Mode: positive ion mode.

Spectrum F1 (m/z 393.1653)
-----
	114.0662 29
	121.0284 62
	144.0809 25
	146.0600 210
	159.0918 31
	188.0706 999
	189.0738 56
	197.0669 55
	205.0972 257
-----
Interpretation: No confident match or formula. tR 0.8 min.

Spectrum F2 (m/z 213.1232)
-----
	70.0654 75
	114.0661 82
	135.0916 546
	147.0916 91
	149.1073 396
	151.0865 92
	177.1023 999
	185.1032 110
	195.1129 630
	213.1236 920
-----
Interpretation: Likely formula C10H16N2O3 ([M+H]+, ion C10H17N2O3+). Likely class: Diazines. Confidence 0.96. tR 0.8 min.
Candidates for C10H16N2O3 [M+H]+, with the chance of each: 8% Cc1cnc(C)c(CC(O)C(O)CO)n1 (in silico) | 7% 4-(5,6-dimethylpyrazin-2-yl)butane-1,2,3-triol, Cc1ncc(CC(O)C(O)CO)nc1C | 4% Cc1cnc(CC(O)C(O)CO)c(C)n1 (in silico) | 81% none of these
Annotated peaks: 70.0654 = C4H8N+ | 135.0916 = C8H11N2+ (C2H6O3 lost) | 147.0916 = C9H11N2+ (CH6O3 lost) | 149.1073 = C9H13N2+ (CH2O2 + H2O lost) | 151.0865 = C8H11N2O+ (C2H6O2 lost) | 177.1023 = C10H13N2O+ (2 H2O lost) | 195.1129 = C10H15N2O2+ (H2O lost) | 213.1236 = C10H17N2O3+ (precursor)

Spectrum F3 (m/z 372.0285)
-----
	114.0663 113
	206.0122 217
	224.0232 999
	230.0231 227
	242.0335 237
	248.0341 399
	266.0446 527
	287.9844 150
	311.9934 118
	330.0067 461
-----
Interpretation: No annotation. tR 1.0 min.

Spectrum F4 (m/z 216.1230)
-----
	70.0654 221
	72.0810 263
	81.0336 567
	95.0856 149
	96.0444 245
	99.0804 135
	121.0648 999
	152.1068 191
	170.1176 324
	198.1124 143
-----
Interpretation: Likely formula C10H17NO4 ([M+H]+, ion C10H18NO4+). Confidence 0.87. tR 0.8 min.
Annotated peaks: 70.0654 = C4H8N+ | 72.0810 = C4H10N+ | 81.0336 = C5H5O+ | 95.0856 = C7H11+ | 96.0444 = C5H6NO+ | 99.0804 = C6H11O+ | 121.0648 = C8H9O+ (C2H9NO3 lost) | 152.1068 = C9H14NO+ (CH2O2 + H2O lost) | 170.1176 = C9H16NO2+ (CH2O2 lost) | 198.1124 = C10H16NO3+ (H2O lost)

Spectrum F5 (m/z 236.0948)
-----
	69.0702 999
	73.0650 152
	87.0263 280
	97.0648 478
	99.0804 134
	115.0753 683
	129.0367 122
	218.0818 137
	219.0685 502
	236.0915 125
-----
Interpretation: The ion is C9H18NO4S+. Likely class: Carboxylic acids and derivatives. Confidence 1.00. tR 1.1 min.
Annotated peaks: 69.0702 = C5H9+ | 73.0650 = C4H9O+ | 87.0263 = C4H7S+ | 97.0648 = C6H9O+ | 99.0804 = C6H11O+ | 115.0753 = C6H11O2+ | 129.0367 = C6H9OS+ | 219.0685 = C9H15O4S+ (NH3 lost)

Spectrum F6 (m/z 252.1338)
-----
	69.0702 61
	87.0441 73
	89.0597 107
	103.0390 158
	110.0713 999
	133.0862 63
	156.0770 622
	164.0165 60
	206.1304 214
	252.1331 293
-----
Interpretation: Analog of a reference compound (CCCCC(=O)NC(Cc1c[nH]cn1)C(=O)O); mass difference +12.0000, +C. Ion C12H18N3O3+, neutral C12H17N3O3. The scaffold is a hypothesis. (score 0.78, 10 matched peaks). tR 0.8 min.
Annotated peaks: 69.0702 = C5H9+ | 110.0713 = C5H8N3+ | 156.0770 = C6H10N3O2+ (C6H8O lost) | 252.1331 = C12H18N3O3+ (precursor)

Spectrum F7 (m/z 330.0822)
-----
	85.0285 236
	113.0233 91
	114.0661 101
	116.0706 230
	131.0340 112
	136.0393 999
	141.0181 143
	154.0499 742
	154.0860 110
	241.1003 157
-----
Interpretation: The ion is C13H16NO9+. Likely class: Organooxygen compounds. Confidence 0.97. tR 0.9 min.
Annotated peaks: 85.0285 = C4H5O2+ | 113.0233 = C5H5O3+ | 116.0706 = C5H10NO2+ | 131.0340 = C5H7O4+ | 136.0393 = C7H6NO2+ | 141.0181 = C6H5O4+ | 154.0499 = C7H8NO3+ | 154.0860 = C8H12NO2+

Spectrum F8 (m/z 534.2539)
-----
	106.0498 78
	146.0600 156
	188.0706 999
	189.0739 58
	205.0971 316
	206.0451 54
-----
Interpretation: The ion is C25H36N5O8+. Confidence 0.90. tR 1.1 min.
Annotated peaks: 106.0498 = C3H8NO3+ | 146.0600 = C9H8NO+ | 188.0706 = C11H10NO2+ | 205.0971 = C11H13N2O2+

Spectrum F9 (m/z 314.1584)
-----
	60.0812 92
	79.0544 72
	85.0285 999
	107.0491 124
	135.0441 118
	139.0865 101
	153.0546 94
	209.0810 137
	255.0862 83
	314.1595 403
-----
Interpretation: The ion is C15H24NO6+. Likely class: Fatty Acyls. Confidence 1.00. tR 0.9 min.
Annotated peaks: 60.0812 = C3H10N+ | 79.0544 = C6H7+ | 85.0285 = C4H5O2+ | 107.0491 = C7H7O+ | 135.0441 = C8H7O2+ | 153.0546 = C8H9O3+ | 209.0810 = C11H13O4+ | 255.0862 = C12H15O6+ (C3H9N lost) | 314.1595 = C15H24NO6+ (precursor)

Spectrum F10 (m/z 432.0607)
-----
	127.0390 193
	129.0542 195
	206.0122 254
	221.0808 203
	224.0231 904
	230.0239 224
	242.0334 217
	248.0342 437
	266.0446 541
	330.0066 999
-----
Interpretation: No confident match or formula. tR 1.1 min.

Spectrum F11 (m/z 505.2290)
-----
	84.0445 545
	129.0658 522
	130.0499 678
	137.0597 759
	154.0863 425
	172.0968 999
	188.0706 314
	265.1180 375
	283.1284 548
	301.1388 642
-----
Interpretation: Likely formula C24H32N4O8 ([M+H]+, ion C24H33N4O8+). Likely class: Carboxylic acids and derivatives. Confidence 0.96. tR 0.8 min.
Annotated peaks: 84.0445 = C4H6NO+ | 129.0658 = C5H9N2O2+ | 130.0499 = C5H8NO3+ | 137.0597 = C8H9O2+ | 154.0863 = C8H12NO2+ | 172.0968 = C8H14NO3+ | 188.0706 = C11H10NO2+ | 265.1180 = C13H17N2O4+ | 283.1284 = C13H19N2O5+ | 301.1388 = C13H21N2O6+

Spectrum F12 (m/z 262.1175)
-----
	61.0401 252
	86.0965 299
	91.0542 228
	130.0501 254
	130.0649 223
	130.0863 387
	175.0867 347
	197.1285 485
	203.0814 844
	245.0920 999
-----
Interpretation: The ion is C13H16N3O3+. Confidence 0.98. tR 1.1 min.
Annotated peaks: 86.0965 = C5H12N+ | 91.0542 = C7H7+ | 130.0501 = C5H8NO3+ | 130.0649 = C9H8N+ | 130.0863 = C6H12NO2+ | 175.0867 = C10H11N2O+ (C3H5NO2 lost) | 203.0814 = C11H11N2O2+ (C2H5NO lost) | 245.0920 = C13H13N2O3+ (NH3 lost)

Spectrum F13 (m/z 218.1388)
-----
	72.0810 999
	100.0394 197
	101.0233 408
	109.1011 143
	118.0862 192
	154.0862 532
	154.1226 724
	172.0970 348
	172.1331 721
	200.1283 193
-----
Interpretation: The ion is C10H20NO4+. Likely class: Carboxylic acids and derivatives. Confidence 1.00. tR 1.0 min.
Annotated peaks: 72.0810 = C4H10N+ | 100.0394 = C4H6NO2+ | 101.0233 = C4H5O3+ | 109.1011 = C8H13+ | 118.0862 = C5H12NO2+ | 154.0862 = C8H12NO2+ (C2H8O2 lost) | 154.1226 = C9H16NO+ (CH2O2 + H2O lost) | 172.0970 = C8H14NO3+ (C2H6O lost) | 172.1331 = C9H18NO2+ (CH2O2 lost) | 200.1283 = C10H18NO3+ (H2O lost)

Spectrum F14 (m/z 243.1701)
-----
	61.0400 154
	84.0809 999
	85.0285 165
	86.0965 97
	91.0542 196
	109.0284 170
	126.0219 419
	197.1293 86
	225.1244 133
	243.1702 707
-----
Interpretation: Likely formula C12H22N2O3 ([M+H]+, ion C12H23N2O3+). Likely class: Carboxylic acids and derivatives. Confidence 0.91. tR 0.9 min.
Annotated peaks: 84.0809 = C5H10N+ | 85.0285 = C4H5O2+ | 86.0965 = C5H12N+ | 91.0542 = C7H7+ | 109.0284 = C6H5O2+ | 197.1293 = C10H17N2O2+ (C2H6O lost) | 243.1702 = C12H23N2O3+ (precursor)

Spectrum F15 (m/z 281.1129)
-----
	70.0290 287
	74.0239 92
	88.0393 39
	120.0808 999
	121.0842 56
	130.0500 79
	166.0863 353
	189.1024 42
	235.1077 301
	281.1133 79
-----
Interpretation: The ion is C13H17N2O5+. Confidence 1.00. tR 0.8 min.
Annotated peaks: 70.0290 = C3H4NO+ | 74.0239 = C2H4NO2+ | 120.0808 = C8H10N+ | 130.0500 = C5H8NO3+ | 166.0863 = C9H12NO2+ | 189.1024 = C11H13N2O+ (C2H4O4 lost) | 235.1077 = C12H15N2O3+ (CH2O2 lost) | 281.1133 = C13H17N2O5+ (precursor)

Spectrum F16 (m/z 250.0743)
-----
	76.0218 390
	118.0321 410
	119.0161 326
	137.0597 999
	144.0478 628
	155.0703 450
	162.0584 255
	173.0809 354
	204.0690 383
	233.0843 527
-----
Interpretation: Likely formula C9H15NO5S ([M+H]+, ion C9H16NO5S+). Likely class: Carboxylic acids and derivatives. Confidence 0.98. tR 1.0 min.
Candidates for C9H15NO5S [M+H]+, with the chance of each: 16% CC(=O)NC(CSCC(C)C(=O)O)C(=O)O | 10% 3-[(2R)-2-acetamido-2-carboxyethyl]sulfanylbutanoic acid, CC(=O)NC(CSC(C)CC(=O)O)C(=O)O | 74% none of these
Annotated peaks: 76.0218 = C2H6NS+ | 118.0321 = C4H8NOS+ | 119.0161 = C4H7O2S+ | 137.0597 = C8H9O2+ | 144.0478 = C6H10NOS+ | 155.0703 = C8H11O3+ (CH5NO2S lost) | 162.0584 = C6H12NO2S+ (C3H4O3 lost) | 173.0809 = C8H13O4+ (CH3NOS lost) | 204.0690 = C8H14NO3S+ (CH2O2 lost)

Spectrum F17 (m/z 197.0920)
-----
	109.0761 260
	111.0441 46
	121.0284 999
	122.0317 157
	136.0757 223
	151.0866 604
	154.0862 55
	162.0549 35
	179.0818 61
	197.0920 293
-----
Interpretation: The ion is C9H13N2O3+. Confidence 0.99. tR 0.9 min.
Annotated peaks: 109.0761 = C6H9N2+ (C3H4O3 lost) | 111.0441 = C6H7O2+ (C3H6N2O lost) | 121.0284 = C7H5O2+ (C2H8N2O lost) | 136.0757 = C8H10NO+ (CH3NO2 lost) | 151.0866 = C8H11N2O+ (CH2O2 lost) | 154.0862 = C8H12NO2+ (HNCO lost) | 179.0818 = C9H11N2O2+ (H2O lost) | 197.0920 = C9H13N2O3+ (precursor)

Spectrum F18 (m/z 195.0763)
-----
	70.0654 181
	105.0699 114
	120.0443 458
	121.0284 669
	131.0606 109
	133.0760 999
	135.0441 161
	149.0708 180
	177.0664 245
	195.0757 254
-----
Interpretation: Likely formula C9H10N2O3 ([M+H]+, ion C9H11N2O3+). Confidence 0.93. tR 1.0 min.
Annotated peaks: 70.0654 = C4H8N+ | 105.0699 = C8H9+ (CH2N2O3 lost) | 120.0443 = C7H6NO+ (C2H5NO2 lost) | 121.0284 = C7H5O2+ (C2H6N2O lost) | 131.0606 = C8H7N2+ (CH2O2 + H2O lost) | 133.0760 = C8H9N2+ (CH2O3 lost) | 135.0441 = C8H7O2+ (CH4N2O lost) | 149.0708 = C8H9N2O+ (CH2O2 lost) | 177.0664 = C9H9N2O2+ (H2O lost) | 195.0757 = C9H11N2O3+ (precursor)

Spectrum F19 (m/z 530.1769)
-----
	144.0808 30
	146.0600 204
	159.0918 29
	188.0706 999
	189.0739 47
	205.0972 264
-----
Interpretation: Not annotated. tR 0.8 min.

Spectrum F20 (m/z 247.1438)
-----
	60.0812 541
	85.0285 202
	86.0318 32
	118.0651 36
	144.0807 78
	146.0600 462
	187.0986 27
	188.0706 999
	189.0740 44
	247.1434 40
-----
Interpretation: Neutral formula C14H18N2O2 ([M+H]+); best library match Hypaphorine, SMILES C[N+](C)(C)C(Cc1c[nH]c2ccccc12)C(=O)[O-]. Compound class: Organic acids and derivatives > Carboxylic acids and derivatives. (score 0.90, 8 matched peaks). tR 1.2 min.
Annotated peaks: 60.0812 = C3H10N+ protonated trimethylamine | 118.0651 = C8H8N+ (*c1c[nH]c2ccccc12) | 144.0807 = C10H10N+ | 146.0600 = C9H8NO+ | 188.0706 = C11H10NO2+ (C3H9N lost) | 247.1434 = C14H19N2O2+ (precursor)

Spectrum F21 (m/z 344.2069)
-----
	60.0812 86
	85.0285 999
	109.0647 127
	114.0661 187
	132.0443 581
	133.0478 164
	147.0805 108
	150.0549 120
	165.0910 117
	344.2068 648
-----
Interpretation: Lipid: CAR 10:2;O2 (C17H29NO6, [M+H]+). Only the carbons, unsaturation and extra oxygens of the chain are known. tR 0.9 min.
Annotated peaks: 60.0812 = C3H10N+ | 85.0285 = C4H5O2+ | 109.0647 = C7H9O+ | 132.0443 = C8H6NO+ | 147.0805 = C10H11O+ | 150.0549 = C8H8NO2+ | 165.0910 = C10H13O2+ | 344.2068 = C17H30NO6+ (precursor)

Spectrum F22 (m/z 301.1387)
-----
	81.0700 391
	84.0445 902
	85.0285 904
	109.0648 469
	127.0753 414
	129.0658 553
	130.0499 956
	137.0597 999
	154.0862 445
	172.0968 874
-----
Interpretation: Likely formula C13H20N2O6 ([M+H]+, ion C13H21N2O6+). Likely class: Carboxylic acids and derivatives. Confidence 0.94. tR 0.9 min.
Annotated peaks: 81.0700 = C6H9+ | 84.0445 = C4H6NO+ | 85.0285 = C4H5O2+ | 109.0648 = C7H9O+ | 127.0753 = C7H11O2+ | 129.0658 = C5H9N2O2+ | 130.0499 = C5H8NO3+ | 137.0597 = C8H9O2+ | 154.0862 = C8H12NO2+ | 172.0968 = C8H14NO3+

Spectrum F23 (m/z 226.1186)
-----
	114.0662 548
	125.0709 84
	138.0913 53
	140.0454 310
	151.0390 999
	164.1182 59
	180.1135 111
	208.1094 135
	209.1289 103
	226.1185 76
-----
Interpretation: Likely formula C10H15N3O3 ([M+H]+, ion C10H16N3O3+). Confidence 0.78. tR 1.0 min.
Annotated peaks: 114.0662 = C4H8N3O+ | 125.0709 = C6H9N2O+ | 138.0913 = C8H12NO+ (C2H4N2O2 lost) | 140.0454 = C5H6N3O2+ (C5H10O lost) | 151.0390 = C8H7O3+ (C2H9N3 lost) | 164.1182 = C9H14N3+ (CH2O3 lost) | 180.1135 = C9H14N3O+ (CH2O2 lost) | 226.1185 = C10H16N3O3+ (precursor)

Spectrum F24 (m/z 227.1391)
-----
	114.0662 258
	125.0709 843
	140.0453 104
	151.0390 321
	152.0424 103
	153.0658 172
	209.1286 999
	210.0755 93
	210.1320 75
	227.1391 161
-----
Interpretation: Likely formula C11H18N2O3 ([M+H]+, ion C11H19N2O3+). Confidence 0.91. tR 1.1 min.
Candidates for C11H18N2O3 [M+H]+, with the chance of each: 7% cyclo(2-Hydroxy-Pro-Leu), CC(C)CC1NC(=O)C2(O)CCCN2C1=O | 6% Cyclo-(L-Pro-4-OH-Leu), CC(C)(O)CC1NC(=O)C2CCCN2C1=O | 87% none of these
Annotated peaks: 125.0709 = C6H9N2O+ | 153.0658 = C7H9N2O2+ (C4H10O lost) | 209.1286 = C11H17N2O2+ (H2O lost) | 227.1391 = C11H19N2O3+ (precursor)

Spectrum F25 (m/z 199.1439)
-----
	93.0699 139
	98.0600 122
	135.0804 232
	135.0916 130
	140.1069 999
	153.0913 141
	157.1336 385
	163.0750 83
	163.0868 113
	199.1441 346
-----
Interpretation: The ion is C10H19N2O2+. Confidence 0.98. tR 1.1 min.
Annotated peaks: 93.0699 = C7H9+ | 98.0600 = C5H8NO+ | 135.0804 = C9H11O+ (CH8N2O lost) | 135.0916 = C8H11N2+ (C2H8O2 lost) | 140.1069 = C8H14NO+ (C2H5NO lost) | 153.0913 = C9H13O2+ (CH6N2 lost) | 157.1336 = C8H17N2O+ (C2H2O lost) | 199.1441 = C10H19N2O2+ (precursor)

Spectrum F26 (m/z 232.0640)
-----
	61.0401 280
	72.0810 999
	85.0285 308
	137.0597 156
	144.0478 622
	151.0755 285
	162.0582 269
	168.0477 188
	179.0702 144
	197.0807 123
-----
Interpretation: The ion is C9H14NO4S+. Confidence 0.93. tR 1.0 min.
Candidates for C9H15NO5S [M+H-H2O]+, with the chance of each: 7% CC(=O)NC(CSCC(C)C(=O)O)C(=O)O | 3% CC(=O)NC(CSCCCC(=O)O)C(=O)O (in silico) | 90% none of these
Annotated peaks: 72.0810 = C4H10N+ | 85.0285 = C4H5O2+ | 137.0597 = C8H9O2+ (CH5NO2S lost) | 144.0478 = C6H10NOS+ (C3H4O3 lost) | 151.0755 = C9H11O2+ (H3NO2S lost) | 162.0582 = C6H12NO2S+ (C3H2O2 lost) | 168.0477 = C8H10NOS+ (CH2O2 + H2O lost)

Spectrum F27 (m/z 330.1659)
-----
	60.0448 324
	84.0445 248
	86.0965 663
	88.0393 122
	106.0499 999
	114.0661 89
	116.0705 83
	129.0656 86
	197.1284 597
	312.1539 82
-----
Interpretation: The ion is C14H24N3O6+. Likely class: Carboxylic acids and derivatives. Confidence 1.00. tR 1.0 min.
Candidates, with the chance of each: 12% Glu-Leu-Ser, CC(C)CC(NC(=O)C(N)CCC(=O)O)C(=O)NC(CO)C(=O)O as [M+H-H2O]+ | 7% CC(C)CC(NC(=O)C1CCC(=O)N1)C(=O)NC(CO)C(=O)O as [M+H]+ (in silico) | 4% Glu-Ile-Ser, CCC(C)C(NC(=O)C(N)CCC(=O)O)C(=O)NC(CO)C(=O)O as [M+H-H2O]+ | 77% none of these
Annotated peaks: 60.0448 = C2H6NO+ | 84.0445 = C4H6NO+ | 86.0965 = C5H12N+ | 88.0393 = C3H6NO2+ | 106.0499 = C3H8NO3+ | 114.0661 = C4H8N3O+ | 116.0705 = C5H10NO2+ | 129.0656 = C5H9N2O2+ | 197.1284 = C10H17N2O2+ | 312.1539 = C14H22N3O5+ (H2O lost)

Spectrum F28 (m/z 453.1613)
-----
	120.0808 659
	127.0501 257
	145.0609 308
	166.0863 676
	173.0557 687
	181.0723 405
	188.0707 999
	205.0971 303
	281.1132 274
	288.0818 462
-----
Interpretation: Likely formula C19H24N4O9 ([M+H]+, ion C19H25N4O9+). Confidence 0.98. tR 1.0 min.
Candidates for C19H24N4O9 [M+H]+, with the chance of each: 7% NCC(=O)NC(CC(=O)O)C(=O)NC(CC(=O)O)C(=O)NC(Cc1ccccc1)C(=O)O (in silico) | 4% NC(CC(=O)O)C(=O)NCC(=O)NC(CC(=O)O)C(=O)NC(Cc1ccccc1)C(=O)O (in silico) | 89% none of these
Annotated peaks: 120.0808 = C8H10N+ | 127.0501 = C5H7N2O2+ | 145.0609 = C5H9N2O3+ | 166.0863 = C9H12NO2+ | 173.0557 = C6H9N2O4+ | 181.0723 = C7H9N4O2+ | 188.0707 = C11H10NO2+ | 205.0971 = C11H13N2O2+ | 281.1132 = C13H17N2O5+ | 288.0818 = C10H14N3O7+

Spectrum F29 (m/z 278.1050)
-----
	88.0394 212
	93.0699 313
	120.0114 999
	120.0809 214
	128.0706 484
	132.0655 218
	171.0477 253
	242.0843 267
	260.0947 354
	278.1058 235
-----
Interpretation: Best ion formula, uncertain: C11H20NO5S+. Confidence 0.61. tR 1.1 min.
Annotated peaks: 88.0394 = C3H6NO2+ | 93.0699 = C7H9+ | 120.0114 = C3H6NO2S+ | 120.0809 = C8H10N+ | 128.0706 = C6H10NO2+ | 132.0655 = C5H10NO3+ | 171.0477 = C8H11O2S+ | 242.0843 = C11H16NO3S+ (2 H2O lost) | 260.0947 = C11H18NO4S+ (H2O lost) | 278.1058 = C11H20NO5S+ (precursor)

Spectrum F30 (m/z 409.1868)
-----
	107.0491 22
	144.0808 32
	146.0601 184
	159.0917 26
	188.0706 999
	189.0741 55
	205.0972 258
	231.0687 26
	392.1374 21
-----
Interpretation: The ion is C22H25N4O4+. Likely class: Indoles and derivatives. Confidence 0.99. tR 0.8 min.
Candidates for C11H12N2O2 [2M+H]+, with the chance of each: 30% Tryptophan, NC(Cc1c[nH]c2ccccc12)C(=O)O | 70% none of these
Annotated peaks: 146.0601 = C9H8NO+ | 188.0706 = C11H10NO2+ | 205.0972 = C11H13N2O2+

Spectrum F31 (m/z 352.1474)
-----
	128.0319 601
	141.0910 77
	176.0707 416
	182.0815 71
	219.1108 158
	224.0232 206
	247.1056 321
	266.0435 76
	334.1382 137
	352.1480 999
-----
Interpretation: Likely formula C14H23N3O6 ([M+Na]+, ion C14H23N3NaO6+). Confidence 0.92. tR 1.0 min.
Annotated peaks: 128.0319 = C3H7NNaO3+ | 141.0910 = C8H13O2+ | 176.0707 = C10H10NO2+ | 182.0815 = C9H12NO3+ | 219.1108 = C10H16N2NaO2+ | 247.1056 = C11H16N2NaO3+ | 334.1382 = C14H21N3NaO5+ (H2O lost) | 352.1480 = C14H23N3NaO6+ (precursor)

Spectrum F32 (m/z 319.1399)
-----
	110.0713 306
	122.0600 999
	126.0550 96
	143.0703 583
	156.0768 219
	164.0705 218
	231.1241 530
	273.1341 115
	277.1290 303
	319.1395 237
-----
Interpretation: Likely formula C15H18N4O4 ([M+H]+, ion C15H19N4O4+). Likely class: Carboxylic acids and derivatives. Confidence 0.88. tR 1.2 min.
Candidates for C15H18N4O4 [M+H]+, with the chance of each: 17% CC(=O)c1cccn1CCC(=O)NC(Cc1cnc[nH]1)C(=O)O (in silico) | 83% none of these
Annotated peaks: 110.0713 = C5H8N3+ | 122.0600 = C7H8NO+ | 126.0550 = C6H8NO2+ | 143.0703 = C7H11O3+ | 156.0768 = C6H10N3O2+ | 164.0705 = C9H10NO2+ | 231.1241 = C12H15N4O+ (C3H4O3 lost) | 273.1341 = C14H17N4O2+ (CH2O2 lost) | 277.1290 = C13H17N4O3+ (C2H2O lost) | 319.1395 = C15H19N4O4+ (precursor)

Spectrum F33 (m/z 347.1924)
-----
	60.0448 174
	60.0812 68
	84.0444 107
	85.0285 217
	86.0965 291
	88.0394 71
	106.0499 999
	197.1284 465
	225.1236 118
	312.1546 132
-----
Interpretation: Likely formula C14H23N3O6 ([M+NH4]+, ion C14H27N4O6+). Confidence 0.98. tR 1.1 min.
Candidates, with the chance of each: 5% Gln-Ile-Ser, CCC(C)C(NC(=O)C(N)CCC(N)=O)C(=O)NC(CO)C(=O)O as [M+H]+ | 5% Gln-Leu-Ser, CC(C)CC(NC(=O)C(N)CCC(N)=O)C(=O)NC(CO)C(=O)O as [M+H]+ | 4% CC(C)CC(NC(=O)C1CCC(=O)N1)C(=O)NC(CO)C(=O)O as [M+NH4]+ (in silico) | 86% none of these
Annotated peaks: 60.0448 = C2H6NO+ | 60.0812 = C3H10N+ | 84.0444 = C4H6NO+ | 85.0285 = C4H5O2+ | 86.0965 = C5H12N+ | 88.0394 = C3H6NO2+ | 106.0499 = C3H8NO3+ | 197.1284 = C10H17N2O2+ | 225.1236 = C11H17N2O3+ | 312.1546 = C14H22N3O5+ (H2O + NH3 lost)

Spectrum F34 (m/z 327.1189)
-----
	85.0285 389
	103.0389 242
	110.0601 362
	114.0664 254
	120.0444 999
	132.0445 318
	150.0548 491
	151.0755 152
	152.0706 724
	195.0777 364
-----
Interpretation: Likely formula C14H18N2O7 ([M+H]+, ion C14H19N2O7+). Confidence 0.92. tR 1.1 min.
Annotated peaks: 85.0285 = C4H5O2+ | 103.0389 = C4H7O3+ | 110.0601 = C6H8NO+ | 120.0444 = C7H6NO+ | 132.0445 = C8H6NO+ | 150.0548 = C8H8NO2+ | 151.0755 = C9H11O2+ | 152.0706 = C8H10NO2+

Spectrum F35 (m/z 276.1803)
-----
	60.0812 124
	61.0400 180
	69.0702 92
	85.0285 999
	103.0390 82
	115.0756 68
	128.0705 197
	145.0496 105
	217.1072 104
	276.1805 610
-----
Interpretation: Lipid: CAR 6:0;O (C13H25NO5, [M+H]+). tR 1.0 min.
Annotated peaks: 60.0812 = C3H10N+ | 69.0702 = C5H9+ | 85.0285 = C4H5O2+ | 103.0390 = C4H7O3+ | 115.0756 = C6H11O2+ | 128.0705 = C6H10NO2+ | 145.0496 = C6H9O4+ | 217.1072 = C10H17O5+ (C3H9N lost) | 276.1805 = C13H26NO5+ (precursor)

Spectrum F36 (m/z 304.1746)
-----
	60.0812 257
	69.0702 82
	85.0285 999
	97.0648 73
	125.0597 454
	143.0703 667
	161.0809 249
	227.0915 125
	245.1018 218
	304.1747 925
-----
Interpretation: acylcarnitine; CAR 7:1;O2; C14H25NO6; [M+H]+. Only the carbons, unsaturation and extra oxygens of the chain are known. tR 0.9 min.
Annotated peaks: 60.0812 = C3H10N+ | 69.0702 = C5H9+ | 85.0285 = C4H5O2+ | 97.0648 = C6H9O+ | 125.0597 = C7H9O2+ | 143.0703 = C7H11O3+ | 161.0809 = C7H13O4+ | 227.0915 = C11H15O5+ (C3H11NO lost) | 245.1018 = C11H17O6+ (C3H9N lost) | 304.1747 = C14H26NO6+ (precursor)

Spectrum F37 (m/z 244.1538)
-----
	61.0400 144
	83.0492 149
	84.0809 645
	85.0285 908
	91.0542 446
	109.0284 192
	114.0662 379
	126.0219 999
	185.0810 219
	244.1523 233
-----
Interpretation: acylcarnitine; CAR 5:1; C12H21NO4; [M+H]+. tR 1.0 min.
Annotated peaks: 83.0492 = C5H7O+ | 84.0809 = C5H10N+ | 85.0285 = C4H5O2+ | 91.0542 = C7H7+ | 109.0284 = C6H5O2+ | 185.0810 = C9H13O4+ (C3H9N lost) | 244.1523 = C12H22NO4+ (precursor)

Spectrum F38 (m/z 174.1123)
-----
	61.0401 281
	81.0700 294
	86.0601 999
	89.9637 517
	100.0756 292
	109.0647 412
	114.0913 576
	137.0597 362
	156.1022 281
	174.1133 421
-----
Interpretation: Likely formula C8H15NO3 ([M+H]+, ion C8H16NO3+). Confidence 0.96. tR 1.0 min.
Annotated peaks: 81.0700 = C6H9+ (C2H7NO3 lost) | 86.0601 = C4H8NO+ (C4H8O2 lost) | 100.0756 = C5H10NO+ (C3H6O2 lost) | 109.0647 = C7H9O+ (CH7NO2 lost) | 114.0913 = C6H12NO+ (C2H4O2 lost) | 156.1022 = C8H14NO2+ (H2O lost) | 174.1133 = C8H16NO3+ (precursor)

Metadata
Source: Homo sapiens
Mass spectrometer: Q Exactive
Method: C18 RP-UHPLC, positive mode, Q Exactive
Material: urine
Project: IIN - Seed Urine Data
